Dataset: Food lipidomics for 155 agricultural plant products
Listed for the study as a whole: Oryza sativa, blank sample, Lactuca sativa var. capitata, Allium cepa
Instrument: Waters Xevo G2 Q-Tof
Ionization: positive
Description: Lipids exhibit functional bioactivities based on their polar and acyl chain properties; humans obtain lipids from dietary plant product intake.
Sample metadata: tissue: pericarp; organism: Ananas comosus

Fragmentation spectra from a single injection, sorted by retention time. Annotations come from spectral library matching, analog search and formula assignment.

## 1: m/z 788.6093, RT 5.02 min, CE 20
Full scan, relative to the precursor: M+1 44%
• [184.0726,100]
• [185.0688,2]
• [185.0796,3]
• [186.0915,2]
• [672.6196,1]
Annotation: [M+H]+ of PC 36:1, C44H86NO8P (rule-based lipid annotation).
Peak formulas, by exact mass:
  184.0726 = C5H15NO4P+

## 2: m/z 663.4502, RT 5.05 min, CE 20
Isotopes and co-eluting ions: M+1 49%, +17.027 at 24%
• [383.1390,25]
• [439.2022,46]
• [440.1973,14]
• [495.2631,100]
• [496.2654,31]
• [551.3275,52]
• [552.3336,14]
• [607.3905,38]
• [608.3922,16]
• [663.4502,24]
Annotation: Tris(2,4-di-tert-butylphenyl)phosphate, C42H63O4P, [M+H]+, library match (level 2). SMILES c1cc(OP(=O)(Oc2ccc(C(C)(C)C)cc2C(C)(C)C)Oc2ccc(C(C)(C)C)cc2C(C)(C)C)c(C(C)(C)C)cc1C(C)(C)C.
Peak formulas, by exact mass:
  383.1390 = C22H24O4P+
  439.2022 = C26H32O4P+
  495.2631 = C30H40O4P+
  551.3275 = C34H48O4P+
  607.3905 = C38H56O4P+
  663.4502 = C42H64O4P+ (precursor)

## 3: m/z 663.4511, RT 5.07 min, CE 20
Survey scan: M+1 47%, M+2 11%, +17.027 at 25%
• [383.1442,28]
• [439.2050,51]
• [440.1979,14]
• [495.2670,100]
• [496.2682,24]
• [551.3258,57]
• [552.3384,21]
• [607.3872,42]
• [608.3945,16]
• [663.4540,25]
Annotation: [M+H]+ of Tris(2,4-di-tert-butylphenyl)phosphate (C42H63O4P); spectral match. CC(C)(C)c1ccc(OP(=O)(Oc2ccc(C(C)(C)C)cc2C(C)(C)C)Oc2ccc(C(C)(C)C)cc2C(C)(C)C)c(C(C)(C)C)c1.
Peak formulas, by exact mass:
  439.2050 = C26H32O4P+
  495.2670 = C30H40O4P+
  551.3258 = C34H48O4P+
  552.3384 = C34H49O4P+•
  607.3872 = C38H56O4P+
  608.3945 = C38H57O4P+•
  663.4540 = C42H64O4P+ (precursor)

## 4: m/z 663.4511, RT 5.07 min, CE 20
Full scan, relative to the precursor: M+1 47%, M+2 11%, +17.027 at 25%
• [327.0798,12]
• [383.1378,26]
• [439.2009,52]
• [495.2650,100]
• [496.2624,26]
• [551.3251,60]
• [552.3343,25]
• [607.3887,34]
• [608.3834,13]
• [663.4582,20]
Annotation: Neutral formula C42H63O4P ([M+H]+); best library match Tris(2,4-di-tert-butylphenyl)phosphate, SMILES CC(C)(C)c1ccc(OP(=O)(Oc2ccc(C(C)(C)C)cc2C(C)(C)C)Oc2ccc(C(C)(C)C)cc2C(C)(C)C)c(C(C)(C)C)c1. Class: Organic acids and derivatives / Organic phosphoric acids and derivatives.
Peak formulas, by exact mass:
  439.2009 = C26H32O4P+
  495.2650 = C30H40O4P+
  551.3251 = C34H48O4P+
  552.3343 = C34H49O4P+•
  607.3887 = C38H56O4P+
  663.4582 = C42H64O4P+ (precursor)

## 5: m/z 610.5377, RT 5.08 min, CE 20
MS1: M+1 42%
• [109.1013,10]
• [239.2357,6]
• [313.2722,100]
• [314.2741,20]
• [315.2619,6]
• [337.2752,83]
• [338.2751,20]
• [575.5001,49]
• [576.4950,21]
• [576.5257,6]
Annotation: Composition C37H72NO5+; not identified further.
Peak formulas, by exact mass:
  109.1013 = C8H13+
  239.2357 = C16H31O+
  313.2722 = C19H37O3+
  337.2752 = C21H37O3+
  575.5001 = C37H67O4+
  576.4950 = C36H66NO4+

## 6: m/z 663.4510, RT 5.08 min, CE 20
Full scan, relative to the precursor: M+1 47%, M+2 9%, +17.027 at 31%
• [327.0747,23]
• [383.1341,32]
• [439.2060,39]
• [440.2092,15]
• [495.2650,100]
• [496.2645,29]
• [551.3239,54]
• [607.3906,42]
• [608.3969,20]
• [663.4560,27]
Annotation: Tris(2,4-di-tert-butylphenyl)phosphate, C42H63O4P, [M+H]+, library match (level 2). SMILES CC(C)(C)c1ccc(OP(=O)(Oc2ccc(C(C)(C)C)cc2C(C)(C)C)Oc2ccc(C(C)(C)C)cc2C(C)(C)C)c(C(C)(C)C)c1. Belongs to Organic acids and derivatives > Organic phosphoric acids and derivatives.
Peak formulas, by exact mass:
  439.2060 = C26H32O4P+
  495.2650 = C30H40O4P+
  607.3906 = C38H56O4P+
  663.4560 = C42H64O4P+ (precursor)

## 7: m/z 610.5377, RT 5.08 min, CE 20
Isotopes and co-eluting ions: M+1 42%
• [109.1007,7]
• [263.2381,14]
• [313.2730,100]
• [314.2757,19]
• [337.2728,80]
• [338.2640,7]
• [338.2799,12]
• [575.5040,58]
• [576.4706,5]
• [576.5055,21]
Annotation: Fragments are those of a diacylglycerol. Mass fits DG 16:0_18:2, C37H68O5, as [M+NH4]+.
Peak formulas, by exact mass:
  109.1007 = C8H13+
  263.2381 = C18H31O+
  313.2730 = C19H37O3+
  337.2728 = C21H37O3+
  575.5040 = C37H67O4+

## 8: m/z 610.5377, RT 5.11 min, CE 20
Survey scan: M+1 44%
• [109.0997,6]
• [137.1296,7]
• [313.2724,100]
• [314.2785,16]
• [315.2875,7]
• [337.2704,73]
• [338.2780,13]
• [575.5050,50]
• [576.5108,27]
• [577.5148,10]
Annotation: Lipid: DG 16:0_18:2 (C37H68O5, [M+NH4]+).
Peak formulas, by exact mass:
  313.2724 = C19H37O3+
  315.2875 = C19H39O3+
  575.5050 = C37H67O4+
  576.5108 = C37H68O4+•

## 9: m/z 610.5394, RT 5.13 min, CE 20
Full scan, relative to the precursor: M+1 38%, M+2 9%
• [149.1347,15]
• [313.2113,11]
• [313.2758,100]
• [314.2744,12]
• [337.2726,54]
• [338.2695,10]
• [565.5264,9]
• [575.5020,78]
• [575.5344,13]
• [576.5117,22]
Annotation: Composition C37H72NO5+; not identified further. Class: Glycerolipids.
Peak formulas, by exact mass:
  337.2726 = C21H37O3+
  338.2695 = C20H36NO3+
  575.5020 = C37H67O4+
  576.5117 = C37H68O4+•

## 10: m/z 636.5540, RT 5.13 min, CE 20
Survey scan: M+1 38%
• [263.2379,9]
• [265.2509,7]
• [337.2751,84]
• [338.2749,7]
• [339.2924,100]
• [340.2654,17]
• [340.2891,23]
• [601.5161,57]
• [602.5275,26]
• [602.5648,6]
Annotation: Composition C39H74NO5+; not identified further.
Peak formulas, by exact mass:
  263.2379 = C18H31O+
  265.2509 = C18H33O+
  337.2751 = C21H37O3+
  339.2924 = C24H37N+•
  340.2654 = C23H34NO+
  601.5161 = C39H69O4+
  602.5275 = C39H70O4+•

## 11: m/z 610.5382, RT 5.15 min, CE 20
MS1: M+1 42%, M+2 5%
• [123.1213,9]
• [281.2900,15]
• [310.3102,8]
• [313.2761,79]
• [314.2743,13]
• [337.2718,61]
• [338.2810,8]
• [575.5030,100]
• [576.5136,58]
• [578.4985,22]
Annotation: Composition C37H72NO5+; not identified further. Class: Glycerolipids.
Peak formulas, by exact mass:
  310.3102 = C20H40NO+
  313.2761 = C22H35N+•
  337.2718 = C21H37O3+
  575.5030 = C37H67O4+
  576.5136 = C37H68O4+•

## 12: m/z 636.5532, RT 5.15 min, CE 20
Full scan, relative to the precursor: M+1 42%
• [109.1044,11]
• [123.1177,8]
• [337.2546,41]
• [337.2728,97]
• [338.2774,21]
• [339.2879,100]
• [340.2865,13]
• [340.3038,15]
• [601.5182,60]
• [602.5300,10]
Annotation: Fragments are those of a diacylglycerol. Mass fits DG 18:1_18:2, C39H70O5, as [M+NH4]+. Double-bond positions are not determined.
Peak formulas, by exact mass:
  123.1177 = C9H15+
  337.2546 = C24H33O+
  337.2728 = C21H37O3+
  339.2879 = C21H39O3+
  340.2865 = C20H38NO3+
  601.5182 = C39H69O4+

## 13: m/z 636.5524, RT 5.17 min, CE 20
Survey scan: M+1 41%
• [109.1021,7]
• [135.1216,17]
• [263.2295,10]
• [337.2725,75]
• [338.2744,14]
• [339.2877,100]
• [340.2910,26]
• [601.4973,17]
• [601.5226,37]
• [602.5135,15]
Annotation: Head-group and chain ions give diacylglycerol: DG 18:1_18:2, C39H70O5, [M+NH4]+.
Peak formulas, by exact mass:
  109.1021 = C8H13+
  337.2725 = C21H37O3+
  339.2877 = C21H39O3+
  601.5226 = C39H69O4+
  602.5135 = C38H68NO4+

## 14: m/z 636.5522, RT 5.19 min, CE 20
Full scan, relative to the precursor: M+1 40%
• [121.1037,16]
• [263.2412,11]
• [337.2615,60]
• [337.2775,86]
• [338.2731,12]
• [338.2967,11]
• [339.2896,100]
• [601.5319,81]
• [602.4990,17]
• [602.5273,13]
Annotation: Composition C39H74NO5+; not identified further. Class: Glycerolipids.
Peak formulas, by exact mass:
  337.2615 = C20H35NO3+•
  337.2775 = C24H35N+•
  338.2967 = C25H38+•
  339.2896 = C21H39O3+
  602.5273 = C39H70O4+•

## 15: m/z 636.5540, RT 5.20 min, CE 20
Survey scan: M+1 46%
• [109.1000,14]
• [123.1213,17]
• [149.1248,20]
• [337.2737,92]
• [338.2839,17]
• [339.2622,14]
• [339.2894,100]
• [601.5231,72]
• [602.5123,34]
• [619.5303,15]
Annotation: Composition C39H74NO5+; not identified further. Class: Glycerolipids.
Peak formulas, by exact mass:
  337.2737 = C21H37O3+
  338.2839 = C24H36N+
  339.2894 = C21H39O3+
  601.5231 = C39H69O4+
  602.5123 = C38H68NO4+
  619.5303 = C39H71O5+

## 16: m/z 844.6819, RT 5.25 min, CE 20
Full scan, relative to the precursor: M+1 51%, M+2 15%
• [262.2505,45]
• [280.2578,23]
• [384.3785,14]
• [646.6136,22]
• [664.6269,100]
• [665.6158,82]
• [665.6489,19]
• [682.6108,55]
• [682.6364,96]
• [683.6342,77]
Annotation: Likely formula C48H93NO10 ([M+H]+, ion C48H94NO10+).
Peak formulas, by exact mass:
  646.6136 = C42H80NO3+
  664.6269 = C42H82NO4+
  682.6108 = C45H80NO3+
  682.6364 = C42H84NO5+
  683.6342 = C46H83O3+

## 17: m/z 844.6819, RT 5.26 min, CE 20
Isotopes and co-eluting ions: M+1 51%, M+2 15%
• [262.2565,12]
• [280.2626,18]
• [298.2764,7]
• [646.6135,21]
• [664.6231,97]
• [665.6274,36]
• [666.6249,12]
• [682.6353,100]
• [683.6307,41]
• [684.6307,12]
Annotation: Likely formula C48H93NO10 ([M+H]+, ion C48H94NO10+). Class: Sphingolipids.
Peak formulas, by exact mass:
  280.2626 = C18H34NO+
  646.6135 = C42H80NO3+
  664.6231 = C42H82NO4+
  682.6353 = C42H84NO5+
  683.6307 = C46H83O3+
  684.6307 = C45H82NO3+

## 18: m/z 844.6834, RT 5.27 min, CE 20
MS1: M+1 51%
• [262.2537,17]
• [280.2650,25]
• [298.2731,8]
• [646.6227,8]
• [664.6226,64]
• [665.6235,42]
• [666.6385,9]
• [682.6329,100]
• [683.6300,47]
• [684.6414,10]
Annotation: Likely formula C48H93NO10 ([M+H]+, ion C48H94NO10+). Class: Sphingolipids.
Peak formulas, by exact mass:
  262.2537 = C18H32N+
  280.2650 = C18H34NO+
  298.2731 = C18H36NO2+
  664.6226 = C42H82NO4+
  665.6235 = C46H81O2+
  666.6385 = C42H84NO4+
  682.6329 = C42H84NO5+
  683.6300 = C46H83O3+

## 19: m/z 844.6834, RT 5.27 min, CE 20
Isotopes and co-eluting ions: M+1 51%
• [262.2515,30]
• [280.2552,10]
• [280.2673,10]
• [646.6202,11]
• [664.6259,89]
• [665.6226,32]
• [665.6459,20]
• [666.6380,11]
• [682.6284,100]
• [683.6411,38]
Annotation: Likely formula C48H93NO10 ([M+H]+, ion C48H94NO10+). Class: Sphingolipids.
Peak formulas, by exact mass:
  262.2515 = C18H32N+
  664.6259 = C42H82NO4+
  665.6226 = C46H81O2+
  665.6459 = C43H85O4+
  666.6380 = C42H84NO4+
  682.6284 = C46H82O3+•

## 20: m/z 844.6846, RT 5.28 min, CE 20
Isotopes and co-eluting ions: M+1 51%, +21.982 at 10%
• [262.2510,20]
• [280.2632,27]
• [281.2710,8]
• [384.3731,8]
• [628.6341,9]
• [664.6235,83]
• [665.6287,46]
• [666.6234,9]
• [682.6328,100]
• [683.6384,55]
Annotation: Likely formula C48H93NO10 ([M+H]+, ion C48H94NO10+). Class: Sphingolipids.
Peak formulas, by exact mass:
  262.2510 = C18H32N+
  280.2632 = C18H34NO+
  664.6235 = C42H82NO4+
  666.6234 = C45H80NO2+
  682.6328 = C42H84NO5+
  683.6384 = C46H83O3+

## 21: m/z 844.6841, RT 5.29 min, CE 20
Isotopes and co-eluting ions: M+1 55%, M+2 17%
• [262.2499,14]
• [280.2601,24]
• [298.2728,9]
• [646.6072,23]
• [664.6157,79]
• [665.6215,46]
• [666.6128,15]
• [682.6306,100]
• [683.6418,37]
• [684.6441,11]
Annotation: Likely formula C48H93NO10 ([M+H]+, ion C48H94NO10+). Class: Sphingolipids.
Peak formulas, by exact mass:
  298.2728 = C18H36NO2+
  646.6072 = C46H78O+•
  664.6157 = C46H80O2+•
  665.6215 = C46H81O2+
  682.6306 = C42H84NO5+

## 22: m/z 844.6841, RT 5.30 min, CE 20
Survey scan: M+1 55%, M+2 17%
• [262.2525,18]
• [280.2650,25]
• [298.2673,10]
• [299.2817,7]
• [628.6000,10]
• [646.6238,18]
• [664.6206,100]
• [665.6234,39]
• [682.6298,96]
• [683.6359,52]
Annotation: Likely formula C48H93NO10 ([M+H]+, ion C48H94NO10+). Class: Sphingolipids.
Peak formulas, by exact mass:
  262.2525 = C18H32N+
  280.2650 = C18H34NO+
  664.6206 = C42H82NO4+
  682.6298 = C42H84NO5+
  683.6359 = C46H83O3+

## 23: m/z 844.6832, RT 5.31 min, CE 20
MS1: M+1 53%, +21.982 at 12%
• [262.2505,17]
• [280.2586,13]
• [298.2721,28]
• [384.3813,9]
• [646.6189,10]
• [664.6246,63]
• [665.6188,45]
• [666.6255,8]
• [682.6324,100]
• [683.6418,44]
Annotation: Likely formula C48H93NO10 ([M+H]+, ion C48H94NO10+). Class: Sphingolipids.
Peak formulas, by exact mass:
  298.2721 = C18H36NO2+
  384.3813 = C24H50NO2+
  664.6246 = C42H82NO4+
  665.6188 = C46H81O2+
  682.6324 = C42H84NO5+

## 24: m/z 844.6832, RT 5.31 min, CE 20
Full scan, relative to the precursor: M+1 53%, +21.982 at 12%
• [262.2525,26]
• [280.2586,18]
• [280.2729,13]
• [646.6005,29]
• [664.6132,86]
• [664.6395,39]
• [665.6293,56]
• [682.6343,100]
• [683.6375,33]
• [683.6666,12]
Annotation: Likely formula C48H93NO10 ([M+H]+, ion C48H94NO10+). Class: Sphingolipids.
Peak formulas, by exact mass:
  262.2525 = C18H32N+
  646.6005 = C38H80NO6+
  664.6132 = C46H80O2+•
  664.6395 = C46H82NO+
  682.6343 = C42H84NO5+
  683.6666 = C47H87O2+

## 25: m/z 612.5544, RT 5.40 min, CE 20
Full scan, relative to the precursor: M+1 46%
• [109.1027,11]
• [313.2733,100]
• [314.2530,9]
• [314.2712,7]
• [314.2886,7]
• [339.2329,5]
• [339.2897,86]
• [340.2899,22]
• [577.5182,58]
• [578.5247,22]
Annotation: [M+NH4]+ of DG 16:0_18:1, C37H70O5 (rule-based lipid annotation). Double-bond positions are not determined.
Peak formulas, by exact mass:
  313.2733 = C19H37O3+
  314.2712 = C18H36NO3+
  339.2897 = C21H39O3+
  577.5182 = C37H69O4+

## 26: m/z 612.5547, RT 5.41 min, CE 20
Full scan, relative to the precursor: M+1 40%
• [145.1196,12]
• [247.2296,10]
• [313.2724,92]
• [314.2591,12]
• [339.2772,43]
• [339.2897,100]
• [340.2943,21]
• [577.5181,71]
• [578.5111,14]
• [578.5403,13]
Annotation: Composition C37H74NO5+; not identified further. Class: Glycerolipids.
Peak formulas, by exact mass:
  247.2296 = C17H29N+•
  313.2724 = C19H37O3+
  314.2591 = C22H34O+•
  339.2897 = C21H39O3+
  577.5181 = C37H69O4+
  578.5111 = C36H68NO4+

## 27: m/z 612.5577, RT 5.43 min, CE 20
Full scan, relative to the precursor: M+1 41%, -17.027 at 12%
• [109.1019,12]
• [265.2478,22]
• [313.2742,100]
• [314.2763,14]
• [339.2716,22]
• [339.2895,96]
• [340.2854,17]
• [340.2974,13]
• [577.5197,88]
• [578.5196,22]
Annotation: Likely formula C37H70O5 ([M+NH4]+, ion C37H74NO5+). Class: Glycerolipids.
Peak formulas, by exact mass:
  109.1019 = C8H13+
  313.2742 = C19H37O3+
  339.2895 = C21H39O3+
  340.2854 = C20H38NO3+
  577.5197 = C37H69O4+

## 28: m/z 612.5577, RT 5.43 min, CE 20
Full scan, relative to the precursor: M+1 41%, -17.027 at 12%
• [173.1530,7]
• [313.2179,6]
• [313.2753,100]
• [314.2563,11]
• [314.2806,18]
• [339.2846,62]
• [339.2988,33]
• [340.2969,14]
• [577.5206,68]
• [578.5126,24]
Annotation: Composition C37H74NO5+; not identified further. Class: Glycerolipids.
Peak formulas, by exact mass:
  173.1530 = C10H21O2+
  313.2753 = C19H37O3+
  577.5206 = C37H69O4+
  578.5126 = C36H68NO4+

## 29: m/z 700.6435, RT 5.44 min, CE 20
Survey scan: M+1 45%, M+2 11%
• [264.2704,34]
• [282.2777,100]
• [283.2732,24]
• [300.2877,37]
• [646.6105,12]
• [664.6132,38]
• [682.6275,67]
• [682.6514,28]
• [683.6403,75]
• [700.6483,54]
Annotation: Composition C42H86NO6+; not identified further.
Peak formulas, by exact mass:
  264.2704 = C18H34N+
  282.2777 = C18H36NO+
  300.2877 = C18H38NO2+
  646.6105 = C42H80NO3+
  700.6483 = C42H86NO6+ (precursor)

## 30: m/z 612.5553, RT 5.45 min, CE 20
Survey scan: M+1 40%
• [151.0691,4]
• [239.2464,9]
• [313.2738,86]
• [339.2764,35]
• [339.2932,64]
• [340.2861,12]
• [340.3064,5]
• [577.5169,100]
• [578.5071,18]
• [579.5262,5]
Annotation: Composition C37H74NO5+; not identified further. Class: Glycerolipids.
Peak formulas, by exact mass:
  313.2738 = C19H37O3+
  340.2861 = C20H38NO3+
  577.5169 = C37H69O4+

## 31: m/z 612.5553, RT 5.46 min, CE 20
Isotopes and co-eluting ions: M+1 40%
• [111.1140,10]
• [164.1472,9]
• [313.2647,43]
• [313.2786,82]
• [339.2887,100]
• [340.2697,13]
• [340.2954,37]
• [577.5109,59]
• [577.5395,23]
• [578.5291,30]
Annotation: Composition C37H74NO5+; not identified further. Class: Glycerolipids.
Peak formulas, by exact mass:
  313.2786 = C22H35N+•
  339.2887 = C21H39O3+

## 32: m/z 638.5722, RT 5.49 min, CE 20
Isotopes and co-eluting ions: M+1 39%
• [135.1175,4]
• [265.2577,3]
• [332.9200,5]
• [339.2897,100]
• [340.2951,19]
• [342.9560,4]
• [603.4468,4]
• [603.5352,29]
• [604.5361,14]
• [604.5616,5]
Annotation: [M+NH4]+ of DG 18:1_18:1, C39H72O5 (rule-based lipid annotation).
Peak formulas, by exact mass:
  135.1175 = C10H15+
  339.2897 = C21H39O3+
  603.5352 = C39H71O4+

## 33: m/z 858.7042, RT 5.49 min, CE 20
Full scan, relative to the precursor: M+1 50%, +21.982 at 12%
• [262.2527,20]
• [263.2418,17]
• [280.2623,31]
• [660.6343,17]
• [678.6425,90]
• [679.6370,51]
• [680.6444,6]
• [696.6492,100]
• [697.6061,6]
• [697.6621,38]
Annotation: Likely formula C49H95NO10 ([M+H]+, ion C49H96NO10+). Class: Sphingolipids.
Peak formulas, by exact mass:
  262.2527 = C18H32N+
  280.2623 = C18H34NO+
  678.6425 = C43H84NO4+
  679.6370 = C47H83O2+
  696.6492 = C43H86NO5+

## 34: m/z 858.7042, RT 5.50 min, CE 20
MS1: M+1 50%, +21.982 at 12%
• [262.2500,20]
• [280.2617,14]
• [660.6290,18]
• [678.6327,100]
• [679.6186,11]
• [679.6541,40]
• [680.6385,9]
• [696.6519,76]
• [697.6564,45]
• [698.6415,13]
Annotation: Likely formula C49H95NO10 ([M+H]+, ion C49H96NO10+). Class: Sphingolipids.
Peak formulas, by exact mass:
  280.2617 = C18H34NO+
  660.6290 = C43H82NO3+
  678.6327 = C47H82O2+•
  679.6186 = C43H83O5+
  696.6519 = C43H86NO5+

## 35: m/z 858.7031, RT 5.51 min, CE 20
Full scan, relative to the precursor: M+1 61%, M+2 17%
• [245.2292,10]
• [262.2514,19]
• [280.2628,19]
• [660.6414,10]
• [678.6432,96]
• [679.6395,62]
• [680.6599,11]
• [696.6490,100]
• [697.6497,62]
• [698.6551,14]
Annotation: Likely formula C49H95NO10 ([M+H]+, ion C49H96NO10+).
Peak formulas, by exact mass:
  262.2514 = C18H32N+
  280.2628 = C18H34NO+
  678.6432 = C43H84NO4+
  679.6395 = C47H83O2+
  680.6599 = C43H86NO4+
  696.6490 = C43H86NO5+
  697.6497 = C47H85O3+

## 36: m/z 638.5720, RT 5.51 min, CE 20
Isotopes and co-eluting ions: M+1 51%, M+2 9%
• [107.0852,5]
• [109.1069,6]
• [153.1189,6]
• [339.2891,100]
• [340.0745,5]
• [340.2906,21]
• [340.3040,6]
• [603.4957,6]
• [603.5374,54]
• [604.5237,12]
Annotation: Fragments are those of a diacylglycerol. Mass fits DG 18:1_18:1, C39H72O5, as [M+NH4]+.
Peak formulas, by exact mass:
  107.0852 = C8H11+
  339.2891 = C21H39O3+
  603.5374 = C39H71O4+

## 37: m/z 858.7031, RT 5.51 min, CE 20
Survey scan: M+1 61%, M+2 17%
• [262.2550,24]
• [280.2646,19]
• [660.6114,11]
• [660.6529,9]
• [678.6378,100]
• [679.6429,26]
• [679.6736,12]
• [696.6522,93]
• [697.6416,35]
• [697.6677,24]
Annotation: Likely formula C49H95NO10 ([M+H]+, ion C49H96NO10+). Class: Sphingolipids.
Peak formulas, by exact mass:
  280.2646 = C18H34NO+
  660.6114 = C39H82NO6+
  678.6378 = C43H84NO4+
  679.6736 = C48H87O+
  696.6522 = C43H86NO5+
  697.6416 = C46H83NO3+•
  697.6677 = C44H89O5+

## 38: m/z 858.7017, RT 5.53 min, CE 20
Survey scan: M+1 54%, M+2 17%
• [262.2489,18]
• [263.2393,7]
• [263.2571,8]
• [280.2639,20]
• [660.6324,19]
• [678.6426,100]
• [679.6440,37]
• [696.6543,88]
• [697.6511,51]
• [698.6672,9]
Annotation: Likely formula C49H95NO10 ([M+H]+, ion C49H96NO10+). Class: Sphingolipids.
Peak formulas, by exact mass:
  280.2639 = C18H34NO+
  660.6324 = C43H82NO3+
  678.6426 = C43H84NO4+
  696.6543 = C43H86NO5+
  697.6511 = C47H85O3+
  698.6672 = C43H88NO5+
